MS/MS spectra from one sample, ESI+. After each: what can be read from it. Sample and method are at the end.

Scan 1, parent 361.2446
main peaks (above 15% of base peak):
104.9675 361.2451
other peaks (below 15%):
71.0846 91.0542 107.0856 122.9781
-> Not annotated. RT = 1111 s

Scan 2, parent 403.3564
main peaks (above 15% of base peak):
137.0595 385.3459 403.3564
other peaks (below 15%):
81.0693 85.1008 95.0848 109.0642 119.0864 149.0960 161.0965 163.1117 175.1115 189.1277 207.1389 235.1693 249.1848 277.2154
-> Composition C27H47O2+; not identified further. Class: Prenol lipids. Estimated probability 1.00. RT = 1117 s.
Fragment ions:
81.0693 C6H9+
85.1008 C6H13+
95.0848 C7H11+
109.0642 C7H9O+
137.0595 C8H9O2+
149.0960 C10H13O+
161.0965 C11H13O+
163.1117 C11H15O+
175.1115 C12H15O+
189.1277 C13H17O+
235.1693 C15H23O2+
249.1848 C16H25O2+
277.2154 C18H29O2+
385.3459 C27H45O+ (H2O lost)
403.3564 C27H47O2+ precursor

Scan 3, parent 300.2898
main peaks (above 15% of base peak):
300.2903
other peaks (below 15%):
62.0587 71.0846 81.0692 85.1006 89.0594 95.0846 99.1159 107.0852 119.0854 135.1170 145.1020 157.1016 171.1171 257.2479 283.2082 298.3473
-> Composition C18H38NO2+; not identified further. Estimated probability 0.98. RT = 1119 s.
Fragment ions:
71.0846 C5H11+
81.0692 C6H9+
85.1006 C6H13+
95.0846 C7H11+
99.1159 C7H15+
107.0852 C8H11+
119.0854 C9H11+
257.2479 C16H33O2+ (C2H5N lost)
300.2903 C18H38NO2+ precursor

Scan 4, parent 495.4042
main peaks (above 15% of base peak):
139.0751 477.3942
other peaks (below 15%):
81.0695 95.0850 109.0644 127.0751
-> Likely formula C30H54O5 ([M+H]+, ion C30H55O5+). Estimated probability 0.83. RT = 1119 s.
Fragment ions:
81.0695 C6H9+
95.0850 C7H11+
109.0644 C7H9O+
127.0751 C7H11O2+
139.0751 C8H11O2+
477.3942 C30H53O4+ (H2O lost)

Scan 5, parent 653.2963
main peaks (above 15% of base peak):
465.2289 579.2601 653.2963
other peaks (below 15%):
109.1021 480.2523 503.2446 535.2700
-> Likely formula C37H40N4O7 ([M+H]+, ion C37H41N4O7+). Class: Tetrapyrroles and derivatives. Estimated probability 0.93. RT = 1124 s.
Fragment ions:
480.2523 C32H34NO3+
535.2700 C33H35N4O3+
653.2963 C37H41N4O7+ precursor
Candidates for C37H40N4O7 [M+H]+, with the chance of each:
C=Cc1c(C)c2cc3nc(c4c5nc(cc6[nH]c(cc1[nH]2)c(C)c6CC)C(C)=C5C(=O)OC4(OC)C(=O)OC)C(CCC(=O)OC)C3C (0.30)
C=Cc1c2[nH]c(c1C)C=C1N=C(C(=C(O)C(=O)OC)C3=NC(=CC4=NC(=C2)C(C)=C4CC)C(C)=C3C(=O)OC)C(CCC(=O)OC)C1C (0.24)
CCC1=C(C=O)c2cc3[nH]c(cc4nc(c5c6[nH]c(cc1n2)c(C)c6C(=O)C5(OC)C(=O)OC)C(CCC(=O)OC)C4C)c(C)c3CC (in silico) (0.03)
none of these (0.43)

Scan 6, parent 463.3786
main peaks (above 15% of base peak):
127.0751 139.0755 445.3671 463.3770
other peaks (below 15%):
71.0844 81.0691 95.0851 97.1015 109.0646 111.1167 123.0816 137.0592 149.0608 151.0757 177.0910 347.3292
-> Composition C29H51O4+; not identified further. Estimated probability 0.99. RT = 1155 s.
Fragment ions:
71.0844 C5H11+
81.0691 C6H9+
95.0851 C7H11+
97.1015 C7H13+
109.0646 C7H9O+
111.1167 C8H15+
127.0751 C7H11O2+
137.0592 C8H9O2+
139.0755 C8H11O2+
151.0757 C9H11O2+
177.0910 C11H13O2+
347.3292 C24H43O+
445.3671 C29H49O3+ (H2O lost)
463.3770 C29H51O4+ precursor

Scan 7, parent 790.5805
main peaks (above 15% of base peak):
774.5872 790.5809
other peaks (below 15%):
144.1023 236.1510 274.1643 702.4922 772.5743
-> No annotation. RT = 1169 s

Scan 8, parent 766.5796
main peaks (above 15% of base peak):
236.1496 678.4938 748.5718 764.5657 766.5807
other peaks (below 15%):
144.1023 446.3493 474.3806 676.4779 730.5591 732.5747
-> Not annotated. RT = 1171 s

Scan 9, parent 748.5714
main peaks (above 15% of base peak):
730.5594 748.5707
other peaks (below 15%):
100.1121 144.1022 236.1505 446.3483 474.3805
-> Unassigned. RT = 1173 s

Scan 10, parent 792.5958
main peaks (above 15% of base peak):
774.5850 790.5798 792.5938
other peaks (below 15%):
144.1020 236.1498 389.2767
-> No annotation. RT = 1177 s

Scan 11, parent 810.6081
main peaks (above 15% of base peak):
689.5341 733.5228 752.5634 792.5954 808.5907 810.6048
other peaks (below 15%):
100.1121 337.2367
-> Not annotated. RT = 1180 s

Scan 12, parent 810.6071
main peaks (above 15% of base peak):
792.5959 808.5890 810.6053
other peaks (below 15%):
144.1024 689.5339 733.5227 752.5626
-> No annotation. RT = 1184 s

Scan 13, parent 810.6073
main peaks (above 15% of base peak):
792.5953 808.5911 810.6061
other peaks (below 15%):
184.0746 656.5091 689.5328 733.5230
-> Not annotated. RT = 1185 s

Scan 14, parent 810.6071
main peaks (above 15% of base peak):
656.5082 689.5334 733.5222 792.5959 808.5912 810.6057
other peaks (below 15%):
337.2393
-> No annotation. RT = 1186 s

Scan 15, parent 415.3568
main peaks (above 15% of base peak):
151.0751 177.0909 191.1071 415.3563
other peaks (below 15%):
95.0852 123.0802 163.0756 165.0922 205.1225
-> Tentative composition C28H47O2+. Class: Prenol lipids. Estimated probability 0.87. RT = 1193 s.
Fragment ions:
123.0802 C8H11O+
151.0751 C9H11O2+
177.0909 C11H13O2+
191.1071 C12H15O2+
205.1225 C13H17O2+
415.3563 C28H47O2+ precursor

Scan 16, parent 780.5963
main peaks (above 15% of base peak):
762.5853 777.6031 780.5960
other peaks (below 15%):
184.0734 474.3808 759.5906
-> Not annotated. RT = 1197 s

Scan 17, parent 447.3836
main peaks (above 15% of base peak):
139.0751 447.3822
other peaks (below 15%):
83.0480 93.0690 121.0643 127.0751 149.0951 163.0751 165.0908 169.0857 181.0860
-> Likely formula C29H50O3 ([M+H]+, ion C29H51O3+). Estimated probability 0.96. RT = 1197 s.
Fragment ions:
83.0480 C5H7O+
93.0690 C7H9+
121.0643 C8H9O+
127.0751 C7H11O2+
139.0751 C8H11O2+
149.0951 C10H13O+
163.0751 C10H11O2+
165.0908 C10H13O2+
181.0860 C10H13O3+
447.3822 C29H51O3+ precursor
Candidates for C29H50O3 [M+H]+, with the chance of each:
CC1=C(C)C(=O)C2(CCC(C)CCCC(C)CCCC(C)CCCC(C)C)OC2(C)C1=O (0.18)
CC1=C(C)C2=C(CCC(C)(CCCC(C)CCCC(C)CCCC(C)C)O2)C(C)(O)C1=O (0.12)
CC1=C(C)C(C)(O)C(=O)C2=C1OC(C)(CCCC(C)CCCC(C)CCCC(C)C)CC2 (0.07)
none of these (0.63)

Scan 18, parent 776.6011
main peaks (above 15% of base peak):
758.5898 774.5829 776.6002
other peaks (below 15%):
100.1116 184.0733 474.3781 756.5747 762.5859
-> No confident match or formula. RT = 1198 s

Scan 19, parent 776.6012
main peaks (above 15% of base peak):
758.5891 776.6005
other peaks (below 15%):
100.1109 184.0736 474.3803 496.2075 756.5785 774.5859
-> Unknown. RT = 1199 s

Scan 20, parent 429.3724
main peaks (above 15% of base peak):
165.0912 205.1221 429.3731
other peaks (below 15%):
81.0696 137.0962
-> Composition C29H49O2+; not identified further. Estimated probability 0.99. RT = 1202 s.
Fragment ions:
137.0962 C9H13O+
165.0912 C10H13O2+
205.1221 C13H17O2+
429.3731 C29H49O2+ precursor

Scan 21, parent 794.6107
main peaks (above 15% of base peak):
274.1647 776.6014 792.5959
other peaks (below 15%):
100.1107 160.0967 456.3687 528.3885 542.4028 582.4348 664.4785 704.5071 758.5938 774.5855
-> No annotation. RT = 1203 s

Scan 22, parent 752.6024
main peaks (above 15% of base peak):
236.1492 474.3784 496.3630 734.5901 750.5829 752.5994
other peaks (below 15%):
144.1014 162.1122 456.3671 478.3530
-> Level 4: C44H81NO8 | [M+H]+. RT = 1205 s.
Fragment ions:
144.1014 C7H14NO2+
236.1492 C10H22NO5+
456.3671 C26H50NO5+
474.3784 C26H52NO6+
478.3530 C28H48NO5+
496.3630 C28H50NO6+
734.5901 C44H80NO7+ (H2O lost)
752.5994 C44H82NO8+ precursor

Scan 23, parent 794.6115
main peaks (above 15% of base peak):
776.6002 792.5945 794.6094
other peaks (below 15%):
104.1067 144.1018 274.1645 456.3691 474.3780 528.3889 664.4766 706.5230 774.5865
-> Not annotated. RT = 1207 s

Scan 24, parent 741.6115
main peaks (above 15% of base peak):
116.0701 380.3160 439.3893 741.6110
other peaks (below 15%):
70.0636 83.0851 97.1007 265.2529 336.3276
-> No confident match or formula. RT = 1233 s

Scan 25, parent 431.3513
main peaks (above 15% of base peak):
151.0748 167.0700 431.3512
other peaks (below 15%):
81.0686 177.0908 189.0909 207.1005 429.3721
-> Level 4: C28H46O3 | [M+H]+. RT = 1243 s.
Fragment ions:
151.0748 C9H11O2+
167.0700 C9H11O3+
177.0908 C11H13O2+
189.0909 C12H13O2+
207.1005 C12H15O3+
431.3512 C28H47O3+ precursor

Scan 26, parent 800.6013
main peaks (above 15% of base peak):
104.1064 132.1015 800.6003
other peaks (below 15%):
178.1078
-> Tentative composition C48H82NO8+. RT = 1256 s.
Fragment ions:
104.1064 C5H14NO+
132.1015 C6H14NO2+
178.1078 C7H16NO4+
800.6003 C48H82NO8+ precursor

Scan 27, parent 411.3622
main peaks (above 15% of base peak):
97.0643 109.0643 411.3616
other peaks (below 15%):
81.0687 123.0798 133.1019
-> Likely formula C29H46O ([M+H]+, ion C29H47O+). Class: Steroids and steroid derivatives. Estimated probability 0.95. RT = 1265 s.
Fragment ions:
81.0687 C6H9+
97.0643 C6H9O+
109.0643 C7H9O+
123.0798 C8H11O+
411.3616 C29H47O+ precursor
Candidates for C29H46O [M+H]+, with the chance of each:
Stigmasta-4,22-dien-3-one, CCC(C=CC(C)C1CCC2C3CCC4=CC(=O)CCC4(C)C3CCC12C)C(C)C (0.40)
CCC(=CCC(C)C)C(C)C1CCC2C3CCC4=CC(=O)CCC4(C)C3CCC12C (0.04)
C=C(CCC(C)C1CCC2C3CCC4=CC(=O)CCC4(C)C3CCC12C)C(C)CC (0.04)
CC(C)=C(C)CCC(C)C1CCC2C3C(C)CC4=CC(=O)CCC4(C)C3CCC12C (0.03)
none of these (0.49)

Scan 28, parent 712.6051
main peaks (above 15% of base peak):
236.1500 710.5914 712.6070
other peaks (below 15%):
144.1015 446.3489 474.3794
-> [M+H]+ of DGTS 32:0, C42H81NO7 (rule-based lipid annotation). Only the total of carbons and double bonds is known. RT = 1357 s.
Fragment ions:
144.1015 C7H14NO2+
474.3794 C26H52NO6+
712.6070 C42H82NO7+ precursor

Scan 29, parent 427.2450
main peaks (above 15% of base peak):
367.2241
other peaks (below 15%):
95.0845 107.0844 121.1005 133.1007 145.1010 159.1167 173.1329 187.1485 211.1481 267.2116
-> Likely formula C24H36O5 ([M+Na]+, ion C24H36NaO5+). Estimated probability 0.92. RT = 1457 s.
Fragment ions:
187.1485 C14H19+
367.2241 C22H32NaO3+ (C2H4O2 lost)

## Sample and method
Source: Dictyota pulchella
Acquired on: impact II
Preparation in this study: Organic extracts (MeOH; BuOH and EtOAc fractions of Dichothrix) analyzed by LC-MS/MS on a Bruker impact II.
Project: Sea Urchin Feeding studies
Repository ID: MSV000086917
